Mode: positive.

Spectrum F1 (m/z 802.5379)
strong (>30%): 619.4694 146.9817 [C2H5NaO4P+] 184.0732 86.0970 [C5H12N+]
medium (5-30%): 743.4619 [C41H69NaO8P+ (C3H9N lost)] 597.4870 188.0082 [C4H8NNaO4P+] 802.5353 [precursor] 217.7624 217.7671 679.5226 [C42H73NaO3P+] 59.0499 [C3H7O+] 217.7575
weak (<5%): 405.6895 355.0696
ID: C44H78NNaO8P+; most likely C44H78NO8P as [M+Na]+. No structure assigned. Class: Glycerophospholipids. (p = 0.92). Elutes at 29.5 min.

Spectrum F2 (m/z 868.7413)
strong (>30%): 573.4874 [C37H65O4+] 595.4717 [C39H63O4+]
medium (5-30%): 261.2212 [C18H29O+] 95.0859 [C7H11+] 135.1168 [C10H15+] 121.1013 [C9H13+] 81.0705 [C6H9+] 109.1014 [C8H13+] 93.0703 [C7H9+] 107.0857 [C8H11+] 239.2368 [C16H31O+] 147.1168 [C11H15+] 83.0861 [C6H11+] 149.1324 [C11H17+] 67.0549 [C5H7+] 133.1012 [C10H13+] 71.0862 [C5H11+] 317.2472 [C21H33O2+]
ID: Level 3: TG 52:6 | C55H94O6 | [M+NH4]+. Elutes at 29.6 min.

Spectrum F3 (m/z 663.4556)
strong (>30%): 495.2654 [C30H40O4P+] 551.3282 [C34H48O4P+]
medium (5-30%): 607.3907 [C38H56O4P+ (C4H8 lost)] 439.2029 [C26H32O4P+]
ID: [M+H]+ of Tris(2,4-di-tert-butylphenyl)phosphate (C42H63O4P); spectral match. CC(C)(C)c1ccc(OP(=O)(Oc2ccc(C(C)(C)C)cc2C(C)(C)C)Oc2ccc(C(C)(C)C)cc2C(C)(C)C)c(C(C)(C)C)c1. Belongs to Organic acids and derivatives / Organic phosphoric acids and derivatives. Elutes at 29.6 min.

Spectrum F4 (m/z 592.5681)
strong (>30%): 208.2058 [C14H26N+]
medium (5-30%): 196.2059 [C13H26N+] 226.2162 [C14H28NO+] 222.2214 [C15H28N+] 236.2371 [C16H30N+]
weak (<5%): 574.5556 [C38H72NO2+ (H2O lost)]
ID: C38H74NO3+; most likely C38H73NO3 as [M+H]+. No structure assigned. Class: Sphingolipids. (p = 0.98). Elutes at 29.6 min.

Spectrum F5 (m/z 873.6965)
strong (>30%): 873.6929 [precursor]
medium (5-30%): 595.4698 [C37H64NaO4+] 573.4875 617.4536 [C39H62NaO4+]
weak (<5%): 301.2137 [C18H30NaO2+] 788.5178 95.0859 [C7H11+] 121.1013 [C9H13+] 81.0705 [C6H9+] 109.1014 [C8H13+] 93.0703 [C7H9+] 135.1168 [C10H15+] 67.0549 [C5H7+] 239.2366 [C16H31O+]
ID: C55H94NaO6+; most likely C55H94O6 as [M+Na]+. No structure assigned. Class: Glycerolipids. (p = 0.97). Elutes at 29.6 min.

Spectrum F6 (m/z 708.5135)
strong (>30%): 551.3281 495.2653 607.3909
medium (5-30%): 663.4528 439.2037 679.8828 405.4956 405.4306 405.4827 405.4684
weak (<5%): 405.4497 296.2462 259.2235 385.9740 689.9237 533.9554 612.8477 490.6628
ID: No confident match or formula. Elutes at 29.6 min.

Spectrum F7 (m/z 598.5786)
strong (>30%): 580.5662 [C37H74NO3+ (H2O lost)]
medium (5-30%): 210.2214 [C14H28N+] 228.2323 [C14H30NO+] 242.2480 [C15H32NO+] 224.2371 [C15H30N+] 60.0451 [C2H6NO+] 95.0858 [C7H11+] 562.5557 [C37H72NO2+ (2 H2O lost)] 370.3675 [C23H48NO2+] 304.3657
weak (<5%): 109.1015 [C8H13+] 81.0704 [C6H9+]
ID: C37H76NO4+; most likely C37H75NO4 as [M+H]+. No structure assigned. Class: Sphingolipids. (p = 0.97). Elutes at 29.6 min.

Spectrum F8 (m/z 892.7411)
strong (>30%): 597.4873 [C39H65O4+] 146.9816 595.4716 [C39H63O4+] 709.6105 [C47H81O4+] 261.2212 [C18H29O+] 95.0860 [C7H11+] 687.6273 [C45H83O4+]
medium (5-30%): 121.1013 [C9H13+] 86.0970 81.0704 [C6H9+] 67.0548 [C5H7+] 109.1013 [C8H13+] 135.1168 [C10H15+] 833.6006 93.0703 [C7H9+] 123.1168 [C9H15+] 107.0859 [C8H11+] 892.7412 [precursor]
ID: The ion is C57H98NO6+. Class: Glycerolipids. (p = 1.00). Elutes at 29.7 min.

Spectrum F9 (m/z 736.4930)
strong (>30%): 595.4717
medium (5-30%): 121.1014 [C9H13+] 135.1167 [C10H15+] 81.0704 [C6H9+] 95.0859 [C7H11+] 93.0703 [C7H9+] 304.2633 [C20H34NO+] 335.2577 [C21H35O3+] 107.0857 [C8H11+] 79.0548 [C6H7+] 261.2213 [C18H29O+] 109.1015 [C8H13+] 67.0549 [C5H7+] 133.1012 [C10H13+] 161.1325 [C12H17+]
weak (<5%): 119.0859 [C9H11+] 83.0861 [C6H11+] 145.1011 [C11H13+]
ID: Level 3: PE 36:6 | C41H70NO8P | [M+H]+. Elutes at 29.7 min.

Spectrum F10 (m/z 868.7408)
strong (>30%): 573.4874 [C37H65O4+] 595.4719 [C39H63O4+]
medium (5-30%): 261.2212 [C18H29O+] 121.1013 [C9H13+] 95.0859 [C7H11+] 81.0705 [C6H9+] 135.1168 [C10H15+] 109.1014 [C8H13+] 107.0858 [C8H11+] 93.0704 [C7H9+] 149.1324 [C11H17+] 83.0861 [C6H11+] 133.1011 [C10H13+] 67.0549 [C5H7+] 71.0862 [C5H11+] 317.2472 [C21H33O2+] 239.2368 [C16H31O+] 173.1324 [C13H17+]
ID: Level 3: TG 52:6 | C55H94O6 | [M+NH4]+. Only the total of carbons and double bonds is known. Elutes at 29.7 min.

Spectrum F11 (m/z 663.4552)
strong (>30%): 495.2653 [C30H40O4P+] 551.3281 [C34H48O4P+]
medium (5-30%): 439.2029 [C26H32O4P+] 607.3907 [C38H56O4P+ (C4H8 lost)]
ID: [M+H]+, C42H63O4P, c1cc(OP(=O)(Oc2ccc(C(C)(C)C)cc2C(C)(C)C)Oc2ccc(C(C)(C)C)cc2C(C)(C)C)c(C(C)(C)C)cc1C(C)(C)C, Tris(2,4-di-tert-butylphenyl)phosphate [level 2]. (Organic phosphoric acids and derivatives). Elutes at 29.7 min.

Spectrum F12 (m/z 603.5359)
strong (>30%): 603.5343 [precursor] 81.0705 [C6H9+] 95.0860 [C7H11+] 109.1013 [C8H13+] 71.0862 [C5H11+]
medium (5-30%): 67.0549 [C5H7+] 57.0706 [C4H9+] 83.0860 [C6H11+] 97.1016 [C7H13+] 123.1169 [C9H15+] 85.1017 [C6H13+] 263.2366 [C18H31O+] 121.1012 [C9H13+] 69.0706 [C5H9+] 137.1324 [C10H17+] 135.1166 [C10H15+] 107.0859 [C8H11+] 267.2673 [C18H35O+]
ID: The ion is C39H71O4+. Class: Glycerolipids. (p = 0.99). Elutes at 29.8 min.

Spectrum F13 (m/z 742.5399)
strong (>30%): 601.5185 [C39H69O4+] 184.0731 [C5H15NO4P+]
medium (5-30%): 680.1548 95.0859 [C7H11+] 304.3654 85.1016 [C6H13+] 81.0704 [C6H9+] 109.1015 [C8H13+] 121.1014 [C9H13+] 149.1322 [C11H17+] 405.3721 [C27H49O2+] 267.2688 [C18H35O+] 57.0706 [C4H9+] 405.4174 83.0861 [C6H11+] 694.4923 405.4370 107.0861 [C8H11+]
ID: The ion is C41H77NO8P+. Class: Glycerophospholipids. (p = 0.99). Elutes at 29.8 min.

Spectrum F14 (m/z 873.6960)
strong (>30%): 873.6928 [precursor]
medium (5-30%): 595.4697 [C37H64NaO4+] 573.4874 617.4536 [C39H62NaO4+]
weak (<5%): 301.2136 [C18H30NaO2+] 95.0859 [C7H11+] 788.5168 121.1012 [C9H13+] 81.0705 [C6H9+] 109.1014 [C8H13+] 135.1167 [C10H15+]
ID: C55H94NaO6+; most likely C55H94O6 as [M+Na]+. No structure assigned. Class: Glycerolipids. (p = 0.97). Elutes at 29.8 min.

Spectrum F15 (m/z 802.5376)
strong (>30%): 619.4694 146.9817 [C2H5NaO4P+] 86.0969 [C5H12N+]
medium (5-30%): 184.0732 597.4873 743.4614 [C41H69NaO8P+ (C3H9N lost)] 188.0081 [C4H8NNaO4P+] 59.0499 [C3H7O+] 802.5352 [precursor] 679.6801
weak (<5%): 117.0914 [C6H13O2+] 301.0588
ID: C44H78NNaO8P+; most likely C44H78NO8P as [M+Na]+. No structure assigned. Class: Glycerophospholipids. (p = 0.93). Elutes at 29.8 min.

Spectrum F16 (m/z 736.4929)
strong (>30%): 595.4718 [C39H63O4+]
medium (5-30%): 121.1013 [C9H13+] 217.7943 107.0858 [C8H11+] 95.0859 [C7H11+] 93.0704 [C7H9+] 135.1169 [C10H15+] 261.2211 [C18H29O+] 335.2579 [C21H35O3+] 81.0704 [C6H9+] 304.2632 [C20H34NO+] 133.1012 [C10H13+] 79.0548 [C6H7+] 67.0549 [C5H7+]
weak (<5%): 119.0856 [C9H11+]
ID: phosphatidylethanolamine; PE 36:6; C41H70NO8P; [M+H]+. Sum composition; the individual chains are not resolved. Elutes at 29.8 min.

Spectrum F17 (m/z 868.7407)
strong (>30%): 573.4872 [C37H65O4+] 595.4717 [C39H63O4+]
medium (5-30%): 261.2211 [C18H29O+] 95.0859 [C7H11+] 121.1013 [C9H13+] 81.0704 [C6H9+] 135.1168 [C10H15+] 109.1014 [C8H13+] 107.0857 [C8H11+] 67.0549 [C5H7+] 71.0862 [C5H11+] 317.2474 [C21H33O2+] 93.0703 [C7H9+] 149.1324 [C11H17+] 119.0856 [C9H11+] 133.1012 [C10H13+] 239.2366 [C16H31O+] 123.1169 [C9H15+]
ID: [M+NH4]+ of TG 52:6, C55H94O6 (rule-based lipid annotation). Sum composition; the individual chains are not resolved. Elutes at 29.9 min.

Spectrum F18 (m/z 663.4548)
strong (>30%): 495.2652 [C30H40O4P+] 551.3281 [C34H48O4P+]
medium (5-30%): 439.2028 [C26H32O4P+] 607.3907 [C38H56O4P+ (C4H8 lost)]
ID: Neutral formula C42H63O4P ([M+H]+); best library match Tris(2,4-di-tert-butylphenyl)phosphate, SMILES c1(C(C)(C)C)cc(C(C)(C)C)ccc1OP(=O)(Oc1ccc(C(C)(C)C)cc1C(C)(C)C)Oc1ccc(C(C)(C)C)cc1C(C)(C)C. Compound class: Organic acids and derivatives / Organic phosphoric acids and derivatives. Elutes at 29.9 min.

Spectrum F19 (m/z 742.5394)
strong (>30%): 601.5184 [C39H69O4+] 184.0732 [C5H15NO4P+]
medium (5-30%): 680.4955 109.1015 [C8H13+] 95.0859 [C7H11+] 284.2308 669.0718 133.0860 158.1451 140.9867 294.0191 451.9772 157.0298 515.3403 57.0706 [C4H9+] 123.9542
ID: The ion is C41H77NO8P+. Class: Glycerophospholipids. (p = 1.00). Elutes at 29.9 min.

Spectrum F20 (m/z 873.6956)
strong (>30%): 873.6925 [precursor] 595.4695 [C37H64NaO4+]
medium (5-30%): 573.4872 617.4533 [C39H62NaO4+]
weak (<5%): 301.2136 [C18H30NaO2+] 121.1013 [C9H13+] 95.0859 [C7H11+] 788.5173 81.0704 [C6H9+] 135.1168 [C10H15+] 109.1014 [C8H13+] 93.0703 [C7H9+]
ID: C55H94NaO6+; most likely C55H94O6 as [M+Na]+. No structure assigned. Class: Glycerolipids. (p = 0.97). Elutes at 29.9 min.

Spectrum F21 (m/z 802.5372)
strong (>30%): 619.4689 146.9816 [C2H5NaO4P+] 86.0969 [C5H12N+] 184.0732
medium (5-30%): 597.4870 743.4612 [C41H69NaO8P+ (C3H9N lost)] 216.9087 802.5338 [precursor] 622.6122 216.9037 188.0083 [C4H8NNaO4P+] 239.0944 59.0498 [C3H7O+] 216.9142
ID: C44H78NNaO8P+; most likely C44H78NO8P as [M+Na]+. No structure assigned. Class: Glycerophospholipids. (p = 0.92). Elutes at 30.0 min.

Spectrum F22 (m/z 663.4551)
strong (>30%): 495.2654 [C30H40O4P+] 551.3281 [C34H48O4P+]
medium (5-30%): 439.2029 [C26H32O4P+] 607.3907 [C38H56O4P+ (C4H8 lost)]
ID: [M+H]+ of Tris(2,4-di-tert-butylphenyl)phosphate (C42H63O4P); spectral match. CC(C)(C)c1ccc(OP(=O)(Oc2ccc(C(C)(C)C)cc2C(C)(C)C)Oc2ccc(C(C)(C)C)cc2C(C)(C)C)c(C(C)(C)C)c1. (Organic acids and derivatives / Organic phosphoric acids and derivatives). Elutes at 30.0 min.

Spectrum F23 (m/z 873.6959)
strong (>30%): 873.6927 [precursor] 595.4697 [C37H64NaO4+]
medium (5-30%): 573.4873 617.4534 [C39H62NaO4+]
weak (<5%): 301.2136 [C18H30NaO2+] 95.0859 [C7H11+] 121.1014 [C9H13+] 81.0704 [C6H9+] 788.5167 135.1167 [C10H15+] 109.1014 [C8H13+] 93.0703 [C7H9+]
ID: C55H94NaO6+; most likely C55H94O6 as [M+Na]+. No structure assigned. Class: Glycerolipids. (p = 0.97). Elutes at 30.1 min.

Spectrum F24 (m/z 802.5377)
strong (>30%): 619.4693 146.9817 [C2H5NaO4P+]
medium (5-30%): 622.6129 86.0970 [C5H12N+] 184.0732 597.4877 743.4615 [C41H69NaO8P+ (C3H9N lost)] 188.0082 [C4H8NNaO4P+] 59.0499 [C3H7O+] 802.5369 [precursor]
weak (<5%): 256.2632 [C16H34NO+]
ID: C44H78NNaO8P+; most likely C44H78NO8P as [M+Na]+. No structure assigned. Class: Glycerophospholipids. (p = 0.93). Elutes at 30.1 min.

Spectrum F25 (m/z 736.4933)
strong (>30%): 595.4717
medium (5-30%): 121.1014 [C9H13+] 93.0703 [C7H9+] 107.0857 [C8H11+] 135.1168 [C10H15+] 95.0859 [C7H11+] 81.0705 [C6H9+] 109.1013 [C8H13+] 335.2574 [C21H35O3+] 261.2210 [C18H29O+] 79.0547 [C6H7+]
weak (<5%): 149.1324 [C11H17+] 680.2710 119.0855 [C9H11+] 133.1012 [C10H13+] 147.1166 [C11H15+] 67.0549 [C5H7+]
ID: phosphatidylethanolamine; PE 36:6; C41H70NO8P; [M+H]+. Elutes at 30.1 min.

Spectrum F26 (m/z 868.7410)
strong (>30%): 573.4876 [C37H65O4+] 595.4719 [C39H63O4+]
medium (5-30%): 261.2212 [C18H29O+] 95.0860 [C7H11+] 81.0705 [C6H9+] 121.1013 [C9H13+] 93.0703 [C7H9+] 109.1014 [C8H13+] 135.1168 [C10H15+] 107.0858 [C8H11+] 317.2475 [C21H33O2+] 149.1325 [C11H17+] 83.0861 [C6H11+] 239.2368 [C16H31O+] 133.1012 [C10H13+] 147.1168 [C11H15+] 243.2105 [C18H27+] 123.1170 [C9H15+]
ID: Level 3: TG 52:6 | C55H94O6 | [M+NH4]+. Elutes at 30.2 min.

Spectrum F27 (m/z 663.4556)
strong (>30%): 495.2656 [C30H40O4P+] 551.3284 [C34H48O4P+]
medium (5-30%): 439.2031 [C26H32O4P+] 607.3907 [C38H56O4P+ (C4H8 lost)]
ID: Putatively Tris(2,4-di-tert-butylphenyl)phosphate (C42H63O4P, [M+H]+): CC(C)(C)c1ccc(OP(=O)(Oc2ccc(C(C)(C)C)cc2C(C)(C)C)Oc2ccc(C(C)(C)C)cc2C(C)(C)C)c(C(C)(C)C)c1 No standard was run, so an isomer is possible. Belongs to Organic acids and derivatives / Organic phosphoric acids and derivatives. Elutes at 30.2 min.

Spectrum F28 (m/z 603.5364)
strong (>30%): 603.5342 [precursor] 95.0859 [C7H11+] 109.1014 [C8H13+] 81.0704 [C6H9+] 71.0861 [C5H11+] 85.1017 [C6H13+]
medium (5-30%): 83.0861 [C6H11+] 97.1015 [C7H13+] 57.0707 [C4H9+] 67.0549 [C5H7+] 123.1169 [C9H15+] 135.1168 [C10H15+] 111.1170 [C8H15+] 69.0706 [C5H9+] 263.2366 [C18H31O+] 267.2683 [C18H35O+] 137.1324 [C10H17+] 93.0703 [C7H9+]
ID: The ion is C39H71O4+. Class: Glycerolipids. (p = 0.99). Elutes at 30.2 min.

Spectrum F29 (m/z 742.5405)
strong (>30%): 601.5183 [C39H69O4+] 184.0732 [C5H15NO4P+]
medium (5-30%): 679.9490 95.0859 [C7H11+] 405.7180 405.7043 304.3785 109.1015 [C8H13+] 679.9779 147.8470 75.9949 650.5281 [C39H73NO4P+ (C2H4O4 lost)] 64.9781 57.0706 [C4H9+] 250.1515 419.3027 66.9516 132.0905
ID: The ion is C41H77NO8P+. Class: Glycerophospholipids. (p = 0.99). Elutes at 30.2 min.

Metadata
Sample origin: Euploea core
MS platform: Q Exactive
Study design: Untargeted metabolomics of a gut segment (midgut, MG1) from the butterfly Euploea core.
Project: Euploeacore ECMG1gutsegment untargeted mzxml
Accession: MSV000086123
